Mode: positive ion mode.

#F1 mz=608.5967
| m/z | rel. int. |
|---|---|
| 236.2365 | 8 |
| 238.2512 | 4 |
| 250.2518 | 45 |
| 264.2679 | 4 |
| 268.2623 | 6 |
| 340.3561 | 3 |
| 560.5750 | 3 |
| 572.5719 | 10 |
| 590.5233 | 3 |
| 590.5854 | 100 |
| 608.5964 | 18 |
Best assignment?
Ion formula C39H78NO3+; adduct and structure open. Likely class: Sphingolipids. Confidence 1.00. Retention 499 s.
Fragment ions: 236.2365 C16H30N+; 238.2512 C16H32N+; 250.2518 C17H32N+; 264.2679 C18H34N+; 268.2623 C17H34NO+; 572.5719 C39H74NO+ (loss of 2 H2O); 590.5854 C39H76NO2+ (loss of H2O); 608.5964 precursor

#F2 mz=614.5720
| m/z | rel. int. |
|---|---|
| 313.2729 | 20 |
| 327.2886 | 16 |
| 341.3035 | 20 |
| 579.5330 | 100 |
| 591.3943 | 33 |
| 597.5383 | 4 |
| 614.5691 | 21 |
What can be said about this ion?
Lipid: DG 34:0 (C37H72O5, [M+NH4]+). Sum composition; the individual chains are not resolved. Retention 507 s.
Fragment ions: 313.2729 C19H37O3+; 327.2886 C20H39O3+; 341.3035 C21H41O3+; 579.5330 C37H71O4+ (loss of H2O + NH3); 614.5691 precursor

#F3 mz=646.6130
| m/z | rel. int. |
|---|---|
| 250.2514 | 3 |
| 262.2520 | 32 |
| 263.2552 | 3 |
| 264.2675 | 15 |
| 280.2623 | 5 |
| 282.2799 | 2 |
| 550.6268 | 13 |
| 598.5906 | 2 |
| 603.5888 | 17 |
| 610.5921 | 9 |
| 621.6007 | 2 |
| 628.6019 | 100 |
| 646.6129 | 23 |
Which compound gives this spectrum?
Ion formula C42H80NO3+; adduct and structure open. Confidence 0.99. Retention 490 s.
Fragment ions: 262.2520 C18H32N+; 264.2675 C18H34N+; 280.2623 C18H34NO+; 610.5921 C42H76NO+ (loss of 2 H2O); 628.6019 C42H78NO2+ (loss of H2O); 646.6129 precursor

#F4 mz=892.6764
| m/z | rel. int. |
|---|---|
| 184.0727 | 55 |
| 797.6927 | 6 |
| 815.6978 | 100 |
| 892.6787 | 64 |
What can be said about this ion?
phosphatidylcholine; PC 44:5; C52H94NO8P; [M+H]+. Sum composition; the individual chains are not resolved. Retention 506 s.
Fragment ions: 184.0727 C5H15NO4P+; 892.6787 precursor

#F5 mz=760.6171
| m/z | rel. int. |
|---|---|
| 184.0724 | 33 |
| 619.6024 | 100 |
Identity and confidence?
Ion formula C43H87NO7P+; adduct and structure open. Confidence 0.94. Retention 503 s.
Fragment ions: 184.0724 C5H15NO4P+; 619.6024 C41H79O3+

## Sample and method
Organism: Mus musculus
Treatment: maternal control diet, no BPA
Time: 10 months
Material: plasma
Dataset: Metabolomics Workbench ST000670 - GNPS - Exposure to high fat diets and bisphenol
